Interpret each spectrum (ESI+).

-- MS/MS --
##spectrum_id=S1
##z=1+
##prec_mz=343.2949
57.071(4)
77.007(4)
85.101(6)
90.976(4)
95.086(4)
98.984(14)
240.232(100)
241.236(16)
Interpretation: Ion formula C19H39N2O3+; adduct and structure open. Likely class: Carboxylic acids and derivatives. (p = 1.00). Eluted at 812 s.
Assigned peaks: 85.101: C6H13+ | 240.232: C15H30NO+

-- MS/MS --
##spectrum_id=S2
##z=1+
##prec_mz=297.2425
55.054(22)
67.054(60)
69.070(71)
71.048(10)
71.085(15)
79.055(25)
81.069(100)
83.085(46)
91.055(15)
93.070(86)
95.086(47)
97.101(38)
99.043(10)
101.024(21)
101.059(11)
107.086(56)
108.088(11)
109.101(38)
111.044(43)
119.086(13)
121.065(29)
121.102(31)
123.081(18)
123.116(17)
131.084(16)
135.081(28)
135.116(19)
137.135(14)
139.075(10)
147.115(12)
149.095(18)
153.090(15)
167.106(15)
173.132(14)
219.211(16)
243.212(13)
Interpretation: Ion formula C18H33O3+; adduct and structure open. (p = 1.00). Eluted at 839 s.
Assigned peaks: 55.054: C4H7+ | 67.054: C5H7+ | 69.070: C5H9+ | 71.085: C5H11+ | 79.055: C6H7+ | 81.069: C6H9+ | 83.085: C6H11+ | 91.055: C7H7+ | 93.070: C7H9+ | 95.086: C7H11+ | 97.101: C7H13+ | 99.043: C5H7O2+ | 101.024: C4H5O3+ | 101.059: C5H9O2+ | 107.086: C8H11+ | 109.101: C8H13+ | 111.044: C6H7O2+ | 119.086: C9H11+ | 121.065: C8H9O+ | 121.102: C9H13+ | 123.081: C8H11O+ | 135.081: C9H11O+ | 135.116: C10H15+ | 139.075: C8H11O2+ | 149.095: C10H13O+ | 167.106: C10H15O2+ | 219.211: C16H27+

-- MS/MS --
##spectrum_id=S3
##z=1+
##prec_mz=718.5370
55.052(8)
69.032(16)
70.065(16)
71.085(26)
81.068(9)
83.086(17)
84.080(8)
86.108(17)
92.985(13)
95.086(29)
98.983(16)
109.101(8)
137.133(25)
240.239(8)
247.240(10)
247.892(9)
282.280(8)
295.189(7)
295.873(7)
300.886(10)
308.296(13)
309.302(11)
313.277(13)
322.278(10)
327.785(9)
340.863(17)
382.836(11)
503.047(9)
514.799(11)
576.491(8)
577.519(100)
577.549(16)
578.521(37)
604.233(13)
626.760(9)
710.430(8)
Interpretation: Level 3: PE 34:1 | C39H76NO8P | [M+H]+. Eluted at 846 s.
Assigned peaks: 70.065: C4H8N+ | 71.085: C5H11+ | 83.086: C6H11+ | 84.080: C5H10N+ | 95.086: C7H11+ | 109.101: C8H13+ | 137.133: C10H17+ | 282.280: C18H36NO+ | 308.296: C20H38NO+ | 313.277: C22H35N+• | 577.519: C37H69O4+

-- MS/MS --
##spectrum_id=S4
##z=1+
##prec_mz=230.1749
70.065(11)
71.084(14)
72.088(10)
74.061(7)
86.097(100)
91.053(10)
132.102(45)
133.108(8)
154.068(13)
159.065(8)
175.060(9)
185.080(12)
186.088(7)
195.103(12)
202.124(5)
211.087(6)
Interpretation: C12H24NO3+; most likely C12H23NO3 as [M+H]+. No structure assigned. Likely class: Carboxylic acids and derivatives. (p = 0.96). Eluted at 709 s.
Assigned peaks: 70.065: C4H8N+ | 74.061: C3H8NO+ | 86.097: C5H12N+ | 132.102: C6H14NO2+

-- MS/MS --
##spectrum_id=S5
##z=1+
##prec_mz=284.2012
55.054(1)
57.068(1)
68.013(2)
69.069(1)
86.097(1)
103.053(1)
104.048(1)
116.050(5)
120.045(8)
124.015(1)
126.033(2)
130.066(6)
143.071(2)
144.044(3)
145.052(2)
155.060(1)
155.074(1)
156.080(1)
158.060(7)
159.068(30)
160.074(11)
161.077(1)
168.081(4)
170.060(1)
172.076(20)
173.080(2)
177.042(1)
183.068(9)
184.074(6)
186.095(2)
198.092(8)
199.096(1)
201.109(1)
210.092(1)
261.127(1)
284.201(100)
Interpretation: C19H26NO+; most likely C19H25NO as [M+H]+. No structure assigned. Likely class: Quinolines and derivatives. (p = 0.95). Eluted at 891 s.
Assigned peaks: 55.054: C4H7+ | 68.013: C3H2NO+ | 86.097: C5H12N+ | 103.053: C8H7+ | 116.050: C8H6N+ | 120.045: C7H6NO+ | 130.066: C9H8N+ | 144.044: C9H6NO+ | 158.060: C10H8NO+ | 159.068: C10H9NO+• | 168.081: C12H10N+ | 170.060: C11H8NO+ | 172.076: C11H10NO+ | 198.092: C13H12NO+ | 284.201: precursor

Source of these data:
Source: Pseudomonas aeruginosa
MS platform: timsTOF Pro
This injection: medium: LB medium; method: reversed-phase C18 LC-MS, ESI positive, timsTOF Pro; material: bacterial cell pellet; strain: isolate CH4528; time: grown to OD600 about 2; extract: methanol
Dataset: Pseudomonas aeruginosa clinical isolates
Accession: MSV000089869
